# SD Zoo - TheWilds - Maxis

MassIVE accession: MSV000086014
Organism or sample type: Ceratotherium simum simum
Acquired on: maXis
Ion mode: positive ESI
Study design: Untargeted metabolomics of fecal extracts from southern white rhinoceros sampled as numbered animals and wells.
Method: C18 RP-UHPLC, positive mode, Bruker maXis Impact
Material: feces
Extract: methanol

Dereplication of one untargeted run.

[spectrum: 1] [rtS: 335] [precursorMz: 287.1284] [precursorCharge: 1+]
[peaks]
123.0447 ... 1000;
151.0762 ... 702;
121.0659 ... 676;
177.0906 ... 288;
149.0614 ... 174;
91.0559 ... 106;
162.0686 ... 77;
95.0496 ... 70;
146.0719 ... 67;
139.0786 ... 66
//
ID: Likely formula C17H18O4 ([M+H]+, ion C17H19O4+). Confidence 0.98.
Peak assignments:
  151.0762 C9H11O2+ (C8H8O2 lost)
  149.0614 C9H9O2+ (C8H10O2 lost)
  123.0447 C7H7O2+ (C10H12O2 lost)
  121.0659 C8H9O+ (C9H10O3 lost)
  95.0496 C6H7O+ (C11H12O3 lost)
Candidates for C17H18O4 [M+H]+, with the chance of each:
  3-(2,4-dimethoxyphenyl)chroman-7-ol, COc1ccc(C2COc3cc(O)ccc3C2)c(OC)c1: 0.40
  COc1ccc(C2Oc3ccc(O)cc3C2C)c(OC)c1: 0.05
  something else: 0.55

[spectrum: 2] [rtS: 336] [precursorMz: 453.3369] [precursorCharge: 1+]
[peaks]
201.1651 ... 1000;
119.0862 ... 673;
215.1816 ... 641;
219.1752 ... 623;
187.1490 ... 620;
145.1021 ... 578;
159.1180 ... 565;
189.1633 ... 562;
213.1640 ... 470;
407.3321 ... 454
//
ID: Ion formula C30H45O3+; adduct and structure open. Likely class: Prenol lipids. Confidence 1.00.
Peak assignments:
  407.3321 C29H43O+ (CH2O2 lost)
  219.1752 C15H23O+
  215.1816 C16H23+
  213.1640 C16H21+
  201.1651 C15H21+
  187.1490 C14H19+
  159.1180 C12H15+
  145.1021 C11H13+
  119.0862 C9H11+

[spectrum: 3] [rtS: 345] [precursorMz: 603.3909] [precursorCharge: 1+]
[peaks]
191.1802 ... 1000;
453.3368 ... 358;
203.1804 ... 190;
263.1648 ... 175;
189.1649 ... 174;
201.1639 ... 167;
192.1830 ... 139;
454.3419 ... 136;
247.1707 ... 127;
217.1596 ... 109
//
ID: Ion formula C35H55O8+; adduct and structure open. Confidence 0.98.
Peak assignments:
  453.3368 C30H45O3+ (C5H10O5 lost)
  263.1648 C16H23O3+
  247.1707 C16H23O2+
  217.1596 C15H21O+
  203.1804 C15H23+
  201.1639 C15H21+
  191.1802 C14H23+
  189.1649 C14H21+

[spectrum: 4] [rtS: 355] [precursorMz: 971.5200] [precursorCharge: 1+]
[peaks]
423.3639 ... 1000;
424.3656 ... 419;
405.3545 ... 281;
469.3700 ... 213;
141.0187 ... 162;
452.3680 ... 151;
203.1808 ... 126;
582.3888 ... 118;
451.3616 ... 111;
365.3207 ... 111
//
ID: Likely formula C49H78O19 ([M+H]+, ion C49H79O19+). Confidence 0.92.
Peak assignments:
  469.3700 C31H49O3+
  452.3680 C31H48O2+•
  451.3616 C31H47O2+
  423.3639 C30H47O+
  405.3545 C30H45+
  365.3207 C27H41+
  203.1808 C15H23+
  141.0187 C6H5O4+

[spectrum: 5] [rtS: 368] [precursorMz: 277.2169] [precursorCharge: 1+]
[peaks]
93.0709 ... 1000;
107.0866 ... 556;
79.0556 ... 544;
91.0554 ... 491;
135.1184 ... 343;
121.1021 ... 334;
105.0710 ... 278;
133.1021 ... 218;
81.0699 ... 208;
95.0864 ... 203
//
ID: Ion formula C18H29O2+; adduct and structure open. Likely class: Fatty Acyls. Confidence 1.00.
Peak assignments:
  135.1184 C10H15+ (C8H14O2 lost)
  133.1021 C10H13+ (C8H16O2 lost)
  121.1021 C9H13+ (C9H16O2 lost)
  107.0866 C8H11+ (C10H18O2 lost)
  105.0710 C8H9+ (C10H20O2 lost)
  95.0864 C7H11+ (C11H18O2 lost)
  93.0709 C7H9+ (C11H20O2 lost)
  91.0554 C7H7+ (C11H22O2 lost)
  81.0699 C6H9+ (C12H20O2 lost)
  79.0556 C6H7+ (C12H22O2 lost)
